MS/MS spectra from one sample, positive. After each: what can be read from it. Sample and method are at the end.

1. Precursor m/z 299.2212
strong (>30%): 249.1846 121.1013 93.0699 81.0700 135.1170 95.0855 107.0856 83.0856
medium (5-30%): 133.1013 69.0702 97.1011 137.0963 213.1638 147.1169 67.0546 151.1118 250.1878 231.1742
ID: The ion is C17H31O4+. Elutes at 4.6 min.
Peak assignments: 249.1846: C16H25O2+ loss of CH6O2 | 231.1742: C16H23O+ loss of CH8O3 | 213.1638: C16H21+ loss of CH10O4 | 151.1118: C10H15O+ loss of C7H16O3 | 147.1169: C11H15+ loss of C6H16O4 | 137.0963: C9H13O+ loss of C8H18O3 | 135.1170: C10H15+ loss of C7H16O4 | 133.1013: C10H13+ loss of C7H18O4 | 107.0856: C8H11+ loss of C9H20O4 | 97.1011: C7H13+ | 95.0855: C7H11+ | 93.0699: C7H9+ | 83.0856: C6H11+ | 81.0700: C6H9+ | 69.0702: C5H9+ | 67.0546: C5H7+

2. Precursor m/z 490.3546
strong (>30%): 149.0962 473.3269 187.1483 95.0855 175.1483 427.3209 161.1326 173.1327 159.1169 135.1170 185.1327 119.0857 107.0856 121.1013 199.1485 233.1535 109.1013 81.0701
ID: C29H48NO5+; most likely C29H44O5 as [M+NH4]+. No structure assigned. Elutes at 4.6 min.
Peak assignments: 473.3269: C29H45O5+ loss of NH3 | 427.3209: C28H43O3+ loss of CH5NO2 | 233.1535: C15H21O2+ | 199.1485: C15H19+ | 187.1483: C14H19+ | 185.1327: C14H17+ | 175.1483: C13H19+ | 173.1327: C13H17+ | 161.1326: C12H17+ | 159.1169: C12H15+ | 149.0962: C10H13O+ | 135.1170: C10H15+ | 119.0857: C9H11+ | 109.1013: C8H13+ | 107.0856: C8H11+ | 95.0855: C7H11+ | 81.0701: C6H9+

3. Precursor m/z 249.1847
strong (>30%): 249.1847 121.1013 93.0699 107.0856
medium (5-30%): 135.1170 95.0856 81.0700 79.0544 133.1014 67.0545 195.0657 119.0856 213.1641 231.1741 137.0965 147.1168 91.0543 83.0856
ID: The ion is C16H25O2+. Possibly an in-source product of scan 1. Elutes at 4.6 min.
Peak assignments: 249.1847: C16H25O2+ precursor | 231.1741: C16H23O+ loss of H2O | 213.1641: C16H21+ loss of 2 H2O | 147.1168: C11H15+ loss of C5H10O2 | 137.0965: C9H13O+ loss of C7H12O | 135.1170: C10H15+ loss of C6H10O2 | 133.1014: C10H13+ loss of C6H12O2 | 119.0856: C9H11+ loss of C7H14O2 | 107.0856: C8H11+ loss of C8H14O2 | 95.0856: C7H11+ loss of C9H14O2 | 93.0699: C7H9+ loss of C9H16O2 | 91.0543: C7H7+ loss of C9H18O2 | 83.0856: C6H11+ loss of C10H14O2 | 81.0700: C6H9+ loss of C10H16O2 | 79.0544: C6H7+ loss of C10H18O2 | 67.0545: C5H7+ loss of C11H18O2

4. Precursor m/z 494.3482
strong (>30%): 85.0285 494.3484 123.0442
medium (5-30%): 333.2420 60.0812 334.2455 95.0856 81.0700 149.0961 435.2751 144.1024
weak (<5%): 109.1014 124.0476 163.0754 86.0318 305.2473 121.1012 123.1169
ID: acylcarnitine; CAR 21:4;O2; C28H47NO6; [M+H]+. Elutes at 4.6 min.
Peak assignments: 494.3484: C28H48NO6+ precursor | 435.2751: C25H39O6+ loss of C3H9N | 333.2420: C21H33O3+ loss of C7H15NO3 | 163.0754: C10H11O2+ | 149.0961: C10H13O+ | 144.1024: C7H14NO2+ | 123.0442: C7H7O2+ | 109.1014: C8H13+ | 95.0856: C7H11+ | 85.0285: C4H5O2+ | 81.0700: C6H9+ | 60.0812: C3H10N+

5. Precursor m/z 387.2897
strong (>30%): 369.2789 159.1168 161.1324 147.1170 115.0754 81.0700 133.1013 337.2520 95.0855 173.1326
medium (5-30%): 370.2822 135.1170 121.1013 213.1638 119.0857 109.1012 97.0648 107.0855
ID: The ion is C25H39O3+. Class: Steroids and steroid derivatives. Elutes at 4.7 min.
Peak assignments: 369.2789: C25H37O2+ loss of H2O | 337.2520: C24H33O+ loss of CH6O2 | 213.1638: C16H21+ loss of C9H18O3 | 173.1326: C13H17+ | 161.1324: C12H17+ | 159.1168: C12H15+ | 147.1170: C11H15+ | 135.1170: C10H15+ | 133.1013: C10H13+ | 119.0857: C9H11+ | 115.0754: C6H11O2+ | 109.1012: C8H13+ | 107.0855: C8H11+ | 97.0648: C6H9O+ | 95.0855: C7H11+ | 81.0700: C6H9+

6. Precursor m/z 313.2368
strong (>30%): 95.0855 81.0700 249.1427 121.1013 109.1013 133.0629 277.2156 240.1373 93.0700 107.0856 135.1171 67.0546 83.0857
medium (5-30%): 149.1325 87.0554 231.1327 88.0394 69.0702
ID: The ion is C18H33O4+. Elutes at 4.7 min.
Peak assignments: 277.2156: C18H29O2+ loss of 2 H2O | 149.1325: C11H17+ loss of C7H16O4 | 135.1171: C10H15+ loss of C8H18O4 | 109.1013: C8H13+ | 107.0856: C8H11+ | 95.0855: C7H11+ | 93.0700: C7H9+ | 83.0857: C6H11+ | 81.0700: C6H9+ | 69.0702: C5H9+ | 67.0546: C5H7+

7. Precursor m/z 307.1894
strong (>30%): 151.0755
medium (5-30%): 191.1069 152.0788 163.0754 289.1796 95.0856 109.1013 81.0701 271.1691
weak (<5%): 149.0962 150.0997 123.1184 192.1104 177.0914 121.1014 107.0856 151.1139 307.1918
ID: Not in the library, but it fragments like 5'-Carboxy-alpha-chromanol (Cc1c(C)c2c(c(C)c1O)CCC(C)(CCCC(C)C(=O)O)O2) offset by -14.0157 = -CH2. Formula C18H26O4, [M+H]+. The link is tentative. Elutes at 4.7 min.
Peak assignments: 307.1918: C18H27O4+ precursor | 289.1796: C18H25O3+ loss of H2O | 191.1069: C12H15O2+ loss of C6H12O2 | 177.0914: C11H13O2+ loss of C7H14O2 | 163.0754: C10H11O2+ loss of C8H16O2 | 151.0755: C9H11O2+ loss of C9H16O2 | 109.1013: C8H13+ loss of C10H14O4 | 107.0856: C8H11+ | 95.0856: C7H11+ | 81.0701: C6H9+

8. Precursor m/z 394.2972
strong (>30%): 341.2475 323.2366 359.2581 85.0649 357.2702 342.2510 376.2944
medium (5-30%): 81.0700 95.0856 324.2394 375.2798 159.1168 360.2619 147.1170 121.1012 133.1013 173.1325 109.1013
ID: The ion is C23H40NO4+. Class: Steroids and steroid derivatives. Elutes at 4.7 min.
Peak assignments: 375.2798: C23H37NO3+• | 359.2581: C23H35O3+ loss of H2O + NH3 | 341.2475: C23H33O2+ loss of 2 H2O + NH3 | 323.2366: C23H31O+ loss of H9NO3 | 173.1325: C13H17+ | 159.1168: C12H15+ | 147.1170: C11H15+ | 133.1013: C10H13+ | 109.1013: C8H13+ | 95.0856: C7H11+ | 85.0649: C5H9O+ | 81.0700: C6H9+

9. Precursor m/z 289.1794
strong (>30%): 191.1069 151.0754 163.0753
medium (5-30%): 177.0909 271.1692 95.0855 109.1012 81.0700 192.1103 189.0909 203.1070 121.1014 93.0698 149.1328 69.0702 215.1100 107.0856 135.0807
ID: The ion is C18H25O3+. Elutes at 4.7 min.
Peak assignments: 271.1692: C18H23O2+ loss of H2O | 203.1070: C13H15O2+ loss of C5H10O | 191.1069: C12H15O2+ loss of C6H10O | 189.0909: C12H13O2+ loss of C6H12O | 177.0909: C11H13O2+ loss of C7H12O | 163.0753: C10H11O2+ loss of C8H14O | 151.0754: C9H11O2+ loss of C9H14O | 149.1328: C11H17+ loss of C7H8O3 | 135.0807: C9H11O+ loss of C9H14O2 | 109.1012: C8H13+ loss of C10H12O3 | 107.0856: C8H11+ loss of C10H14O3 | 95.0855: C7H11+ loss of C11H14O3 | 93.0698: C7H9+ loss of C11H16O3 | 81.0700: C6H9+ | 69.0702: C5H9+

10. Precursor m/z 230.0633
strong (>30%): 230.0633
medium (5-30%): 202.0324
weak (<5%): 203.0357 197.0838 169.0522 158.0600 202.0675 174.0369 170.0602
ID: C13H12NOS+; most likely C13H11NOS as [M+H]+. No structure assigned. Elutes at 4.7 min.
Structure candidates for C13H11NOS [M+H]+, most likely first: CCN1C(=O)c2cccc3c(S)ccc1c23 (in silico): 0.13 | not listed: 0.87
Peak assignments: 230.0633: C13H12NOS+ precursor | 202.0675: C12H12NS+ loss of CO | 202.0324: C11H8NOS+ loss of C2H4 | 197.0838: C13H11NO+• | 174.0369: C10H8NS+ loss of C3H4O | 170.0602: C11H8NO+ loss of C2H4S | 158.0600: C10H8NO+ loss of C3H4S

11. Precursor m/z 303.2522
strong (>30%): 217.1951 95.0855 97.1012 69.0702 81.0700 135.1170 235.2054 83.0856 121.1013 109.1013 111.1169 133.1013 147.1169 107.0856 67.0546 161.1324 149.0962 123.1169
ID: Level 3: related to the [M+H]+ ion of Nephrosteranic acid, CCCCCCCCCCCC1OC(=O)C(C)C1C(=O)O, with +H4 (+4.0313 Da). Ion C17H35O4+, neutral C17H34O4. Treat the relationship as a lead only. Elutes at 4.7 min.
Peak assignments: 235.2054: C16H27O+ loss of CH8O3 | 217.1951: C16H25+ loss of CH10O4 | 161.1324: C12H17+ loss of C5H18O4 | 147.1169: C11H15+ loss of C6H20O4 | 135.1170: C10H15+ loss of C7H20O4 | 133.1013: C10H13+ loss of C7H22O4 | 123.1169: C9H15+ loss of C8H20O4 | 111.1169: C8H15+ loss of C9H20O4 | 109.1013: C8H13+ loss of C9H22O4 | 107.0856: C8H11+ loss of C9H24O4 | 97.1012: C7H13+ | 95.0855: C7H11+ | 83.0856: C6H11+ | 81.0700: C6H9+ | 69.0702: C5H9+ | 67.0546: C5H7+

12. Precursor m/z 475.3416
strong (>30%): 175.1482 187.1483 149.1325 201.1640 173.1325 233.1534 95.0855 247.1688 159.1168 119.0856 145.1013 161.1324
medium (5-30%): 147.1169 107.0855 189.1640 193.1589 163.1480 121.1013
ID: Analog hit: ilexgeninA | CC1CCC2(C(=O)O)CCC3(C)C(=CCC4C5(C)CCC(O)C(C)(C(=O)O)C5CCC43C)C2C1(C)O | [M+H]+ | delta -27.9949 | -CO. Ion C29H47O5+, neutral C29H46O5. The scaffold is a hypothesis. Elutes at 4.7 min.
Peak assignments: 247.1688: C16H23O2+ | 201.1640: C15H21+ | 193.1589: C13H21O+ | 189.1640: C14H21+ | 187.1483: C14H19+ | 175.1482: C13H19+ | 173.1325: C13H17+ | 163.1480: C12H19+ | 161.1324: C12H17+ | 159.1168: C12H15+ | 149.1325: C11H17+ | 147.1169: C11H15+ | 145.1013: C11H13+ | 119.0856: C9H11+ | 107.0855: C8H11+ | 95.0855: C7H11+

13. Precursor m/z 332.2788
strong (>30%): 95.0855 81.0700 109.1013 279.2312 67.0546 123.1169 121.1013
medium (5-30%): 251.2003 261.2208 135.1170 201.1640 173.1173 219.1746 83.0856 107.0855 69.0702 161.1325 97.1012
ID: C18H38NO4+; most likely C18H34O4 as [M+NH4]+. No structure assigned. Elutes at 4.8 min.
Peak assignments: 279.2312: C18H31O2+ loss of 2 H2O + NH3 | 261.2208: C18H29O+ loss of H9NO3 | 251.2003: C16H27O2+ loss of C2H11NO2 | 219.1746: C15H23O+ loss of C3H15NO3 | 201.1640: C15H21+ loss of C3H17NO4 | 173.1173: C9H17O3+ loss of C9H21NO | 161.1325: C12H17+ loss of C6H21NO4 | 135.1170: C10H15+ loss of C8H23NO4 | 123.1169: C9H15+ | 109.1013: C8H13+ | 107.0855: C8H11+ | 97.1012: C7H13+ | 95.0855: C7H11+ | 83.0856: C6H11+ | 81.0700: C6H9+ | 69.0702: C5H9+ | 67.0546: C5H7+

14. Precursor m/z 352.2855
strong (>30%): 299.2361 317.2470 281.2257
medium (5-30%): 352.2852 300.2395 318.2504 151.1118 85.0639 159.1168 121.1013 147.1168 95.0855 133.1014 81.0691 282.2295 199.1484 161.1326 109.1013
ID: C21H38NO3+; most likely C21H34O3 as [M+NH4]+. No structure assigned. Class: Steroids and steroid derivatives. Elutes at 4.8 min.
Structure candidates for C21H34O3 [M+NH4]+, most likely first: 5alpha-pregnan-3alpha,11beta-diol-20-one, CC(=O)C1CCC2C3CCC4CC(O)CCC4(C)C3C(O)CC12C: 0.14 | CC(=O)C1CCC2C3CC(O)C4CC(O)CCC4(C)C3CCC12C: 0.10 | 3alpha,12alpha-Dihydroxy-5beta-pregnan-20-one, CC(=O)C1CCC2C3CCC4CC(O)CCC4(C)C3CC(O)C12C: 0.04 | CC(=O)C1(O)CCC2C3CCC4CC(O)CCC4(C)C3CCC21C: 0.04 | not listed: 0.68
Peak assignments: 352.2852: C21H38NO3+ precursor | 317.2470: C21H33O2+ loss of H2O + NH3 | 299.2361: C21H31O+ loss of 2 H2O + NH3 | 281.2257: C21H29+ loss of H9NO3 | 161.1326: C12H17+ loss of C9H21NO3 | 159.1168: C12H15+ loss of C9H23NO3 | 151.1118: C10H15O+ | 147.1168: C11H15+ | 133.1014: C10H13+ | 109.1013: C8H13+ | 95.0855: C7H11+ | 85.0639: C5H9O+ | 81.0691: C6H9+

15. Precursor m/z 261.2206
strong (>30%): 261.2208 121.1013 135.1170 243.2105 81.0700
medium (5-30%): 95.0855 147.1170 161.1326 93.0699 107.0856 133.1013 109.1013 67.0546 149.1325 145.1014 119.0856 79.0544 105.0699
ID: The ion is C18H29O+. Elutes at 4.8 min.
Peak assignments: 261.2208: C18H29O+ precursor | 243.2105: C18H27+ loss of H2O | 161.1326: C12H17+ loss of C6H12O | 149.1325: C11H17+ loss of C7H12O | 147.1170: C11H15+ loss of C7H14O | 145.1014: C11H13+ loss of C7H16O | 135.1170: C10H15+ loss of C8H14O | 133.1013: C10H13+ loss of C8H16O | 119.0856: C9H11+ loss of C9H18O | 109.1013: C8H13+ loss of C10H16O | 107.0856: C8H11+ loss of C10H18O | 105.0699: C8H9+ loss of C10H20O | 95.0855: C7H11+ loss of C11H18O | 93.0699: C7H9+ loss of C11H20O | 81.0700: C6H9+ loss of C12H20O | 79.0544: C6H7+ loss of C12H22O | 67.0546: C5H7+ loss of C13H22O

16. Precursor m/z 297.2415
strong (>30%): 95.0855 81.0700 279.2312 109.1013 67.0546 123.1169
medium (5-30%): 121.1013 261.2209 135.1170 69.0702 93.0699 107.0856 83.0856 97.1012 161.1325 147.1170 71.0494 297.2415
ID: The ion is C18H33O3+. Elutes at 4.8 min.
Peak assignments: 297.2415: C18H33O3+ precursor | 279.2312: C18H31O2+ loss of H2O | 261.2209: C18H29O+ loss of 2 H2O | 161.1325: C12H17+ loss of C6H16O3 | 147.1170: C11H15+ loss of C7H18O3 | 135.1170: C10H15+ loss of C8H18O3 | 123.1169: C9H15+ loss of C9H18O3 | 109.1013: C8H13+ loss of C10H20O3 | 107.0856: C8H11+ loss of C10H22O3 | 97.1012: C7H13+ | 95.0855: C7H11+ | 93.0699: C7H9+ | 83.0856: C6H11+ | 81.0700: C6H9+ | 71.0494: C4H7O+ | 69.0702: C5H9+ | 67.0546: C5H7+

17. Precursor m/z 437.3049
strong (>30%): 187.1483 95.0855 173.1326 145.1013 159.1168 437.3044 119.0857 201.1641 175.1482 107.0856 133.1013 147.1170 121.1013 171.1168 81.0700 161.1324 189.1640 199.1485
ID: The ion is C29H41O3+. Elutes at 4.8 min.
Peak assignments: 437.3044: C29H41O3+ precursor | 201.1641: C15H21+ | 199.1485: C15H19+ | 189.1640: C14H21+ | 187.1483: C14H19+ | 175.1482: C13H19+ | 173.1326: C13H17+ | 171.1168: C13H15+ | 161.1324: C12H17+ | 159.1168: C12H15+ | 147.1170: C11H15+ | 145.1013: C11H13+ | 133.1013: C10H13+ | 119.0857: C9H11+ | 107.0856: C8H11+ | 95.0855: C7H11+ | 81.0700: C6H9+

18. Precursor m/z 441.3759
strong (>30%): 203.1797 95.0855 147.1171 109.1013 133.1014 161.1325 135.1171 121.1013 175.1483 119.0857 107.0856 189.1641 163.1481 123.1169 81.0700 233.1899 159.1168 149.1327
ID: The ion is C30H49O2+. Class: Prenol lipids. Elutes at 4.8 min.
Peak assignments: 233.1899: C16H25O+ | 203.1797: C15H23+ | 189.1641: C14H21+ | 175.1483: C13H19+ | 163.1481: C12H19+ | 161.1325: C12H17+ | 159.1168: C12H15+ | 149.1327: C11H17+ | 147.1171: C11H15+ | 135.1171: C10H15+ | 133.1014: C10H13+ | 123.1169: C9H15+ | 119.0857: C9H11+ | 109.1013: C8H13+ | 107.0856: C8H11+ | 95.0855: C7H11+ | 81.0700: C6H9+

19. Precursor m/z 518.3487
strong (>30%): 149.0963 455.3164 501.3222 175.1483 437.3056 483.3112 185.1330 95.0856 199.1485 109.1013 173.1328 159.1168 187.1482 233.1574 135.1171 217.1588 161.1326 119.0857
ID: C30H48NO6+; most likely C30H44O6 as [M+NH4]+. No structure assigned. Elutes at 4.8 min.
Peak assignments: 501.3222: C30H45O6+ loss of NH3 | 483.3112: C30H43O5+ loss of H2O + NH3 | 455.3164: C29H43O4+ loss of CH5NO2 | 437.3056: C29H41O3+ loss of CH7NO3 | 217.1588: C15H21O+ | 199.1485: C15H19+ | 187.1482: C14H19+ | 185.1330: C14H17+ | 175.1483: C13H19+ | 173.1328: C13H17+ | 161.1326: C12H17+ | 159.1168: C12H15+ | 149.0963: C10H13O+ | 135.1171: C10H15+ | 119.0857: C9H11+ | 109.1013: C8H13+ | 95.0856: C7H11+

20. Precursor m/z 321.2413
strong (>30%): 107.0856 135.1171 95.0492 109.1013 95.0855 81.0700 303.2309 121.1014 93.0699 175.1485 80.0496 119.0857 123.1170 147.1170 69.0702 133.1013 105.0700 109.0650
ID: C20H33O3+; most likely C20H32O3 as [M+H]+. No structure assigned. Elutes at 4.8 min.
Peak assignments: 303.2309: C20H31O2+ loss of H2O | 175.1485: C13H19+ loss of C7H14O3 | 147.1170: C11H15+ loss of C9H18O3 | 135.1171: C10H15+ loss of C10H18O3 | 133.1013: C10H13+ loss of C10H20O3 | 123.1170: C9H15+ loss of C11H18O3 | 119.0857: C9H11+ | 109.1013: C8H13+ | 109.0650: C7H9O+ | 107.0856: C8H11+ | 105.0700: C8H9+ | 95.0855: C7H11+ | 95.0492: C6H7O+ | 93.0699: C7H9+ | 81.0700: C6H9+ | 69.0702: C5H9+

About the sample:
Species: Mus musculus
MS platform: Q-Exactive
Study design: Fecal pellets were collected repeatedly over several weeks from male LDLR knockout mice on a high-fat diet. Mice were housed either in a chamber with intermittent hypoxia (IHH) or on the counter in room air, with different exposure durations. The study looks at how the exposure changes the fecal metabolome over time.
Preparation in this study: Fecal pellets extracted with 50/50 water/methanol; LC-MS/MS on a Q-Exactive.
Sample metadata: treatment: room air control; setting: On counter; time: collection 1; dose: 8 weeks; latitude and longitude as deposited: 32.84 N, 117.26 W; material: feces; extract: 50/50 water/methanol; cage: 3; medium: high-fat diet; genotype: LDLR knockout
Dataset: Mouse Fecal Metabolites
Tags: Mouse, Fecal, Feces
